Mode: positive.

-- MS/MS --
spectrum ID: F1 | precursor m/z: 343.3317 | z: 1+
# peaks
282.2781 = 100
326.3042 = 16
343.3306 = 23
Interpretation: Likely formula C20H42N2O2 ([M+H]+, ion C20H43N2O2+). (p = 0.99). RT 8.8 min.
Ranked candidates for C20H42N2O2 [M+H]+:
  N-[2-(2-hydroxyethylamino)ethyl]hexadecanamide, CCCCCCCCCCCCCCCC(=O)NCCNCCO: 16%
  CCCCCCCCCCCCCCCC(=O)N(CCN)CCO (in silico): 6%
  none of these: 78%

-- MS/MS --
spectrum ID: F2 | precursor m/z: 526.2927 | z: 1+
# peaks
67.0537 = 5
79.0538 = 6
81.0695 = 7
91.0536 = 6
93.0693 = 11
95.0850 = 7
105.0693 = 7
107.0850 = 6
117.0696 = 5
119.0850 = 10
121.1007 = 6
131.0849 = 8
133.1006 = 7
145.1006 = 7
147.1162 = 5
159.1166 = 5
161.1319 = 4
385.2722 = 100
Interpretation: Lipid: LPE 22:6 (C27H44NO7P, [M+H]+). RT 8.9 min.

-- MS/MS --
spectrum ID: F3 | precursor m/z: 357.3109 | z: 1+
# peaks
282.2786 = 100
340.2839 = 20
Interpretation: Likely formula C20H40N2O3 ([M+H]+, ion C20H41N2O3+). (p = 0.98). RT 9.1 min.

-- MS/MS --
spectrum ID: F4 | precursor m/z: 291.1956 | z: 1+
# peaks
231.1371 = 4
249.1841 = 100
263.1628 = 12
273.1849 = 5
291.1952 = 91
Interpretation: The ion is C18H27O3+. (p = 1.00). RT 9.1 min.

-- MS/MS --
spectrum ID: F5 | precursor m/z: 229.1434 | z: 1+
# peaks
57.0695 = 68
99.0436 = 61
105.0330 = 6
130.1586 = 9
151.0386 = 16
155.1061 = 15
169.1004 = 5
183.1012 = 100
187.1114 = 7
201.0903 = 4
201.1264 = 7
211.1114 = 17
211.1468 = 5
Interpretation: Likely formula C12H20O4 ([M+H]+, ion C12H21O4+). Class: Keto acids and derivatives. (p = 0.94). RT 8.9 min.

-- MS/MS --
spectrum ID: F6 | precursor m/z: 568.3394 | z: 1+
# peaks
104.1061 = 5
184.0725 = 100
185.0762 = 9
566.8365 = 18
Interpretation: Fragments are those of a lysophosphatidylcholine. Mass fits LPC 22:6, C30H50NO7P, as [M+H]+. RT 9.0 min.

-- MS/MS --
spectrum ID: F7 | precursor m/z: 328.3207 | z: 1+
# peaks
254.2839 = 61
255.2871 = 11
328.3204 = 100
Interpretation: The ion is C20H42NO2+. (p = 1.00). RT 9.2 min.

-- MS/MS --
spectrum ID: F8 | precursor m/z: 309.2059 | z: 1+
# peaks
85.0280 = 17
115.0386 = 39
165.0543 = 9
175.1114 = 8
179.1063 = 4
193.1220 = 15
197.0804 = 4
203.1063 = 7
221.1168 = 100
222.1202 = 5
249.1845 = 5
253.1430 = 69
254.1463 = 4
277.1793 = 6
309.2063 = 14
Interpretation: The ion is C18H29O4+. (p = 0.99). RT 9.3 min.

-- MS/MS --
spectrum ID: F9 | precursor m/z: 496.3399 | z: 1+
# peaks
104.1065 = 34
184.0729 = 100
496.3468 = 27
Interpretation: Fragments are those of a lysophosphatidylcholine. Mass fits LPC 16:0, C24H50NO7P, as [M+H]+. The spectrum gives chain length, not branching or attachment site. RT 9.3 min.

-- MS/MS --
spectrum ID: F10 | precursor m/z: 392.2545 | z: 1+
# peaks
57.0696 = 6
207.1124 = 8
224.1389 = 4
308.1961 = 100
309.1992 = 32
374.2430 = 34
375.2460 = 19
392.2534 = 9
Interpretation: Likely formula C21H33N3O4 ([M+H]+, ion C21H34N3O4+). (p = 0.96). RT 9.0 min.
Ranked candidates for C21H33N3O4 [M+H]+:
  CC(C)(C)C(=O)Nc1cc(NC(=O)C(C)(C)C)c(O)c(NC(=O)C(C)(C)C)c1 (in silico): 4%
  CC(C)CC(=O)Nc1cc(NC(=O)CC(C)C)c(O)c(NC(=O)CC(C)C)c1 (in silico): 4%
  CCCCC(=O)Nc1cc(NC(=O)CCCC)c(O)c(NC(=O)CCCC)c1 (in silico): 3%
  none of these: 89%

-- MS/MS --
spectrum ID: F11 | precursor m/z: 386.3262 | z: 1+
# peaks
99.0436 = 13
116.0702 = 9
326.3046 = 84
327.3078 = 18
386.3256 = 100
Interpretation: The ion is C22H44NO4+. (p = 1.00). RT 9.0 min.

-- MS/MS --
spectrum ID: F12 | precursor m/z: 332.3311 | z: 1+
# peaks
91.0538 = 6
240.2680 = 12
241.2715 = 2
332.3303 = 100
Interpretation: Benzyl-dimethyl-tetradecylammonium, CCCCCCCCCCCCCC[N+](C)(C)Cc1ccccc1 or a close isomer (C23H42N, [M]+). (p = 0.97). RT 9.2 min.
Ranked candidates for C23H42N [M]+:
  Benzyl-dimethyl-tetradecylammonium, CCCCCCCCCCCCCC[N+](C)(C)Cc1ccccc1: 97%
  none of these: 3%

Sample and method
Source given for the study: environmental samples
MS platform: LTQ Orbitrap Elite
Run details: extract: PPL solid-phase extraction; setting: surf zone; latitude and longitude as deposited: 32.87 N, 117.26 W; material: seawater or river water; method: LC-MS/MS positive mode, LTQ Orbitrap Elite
Data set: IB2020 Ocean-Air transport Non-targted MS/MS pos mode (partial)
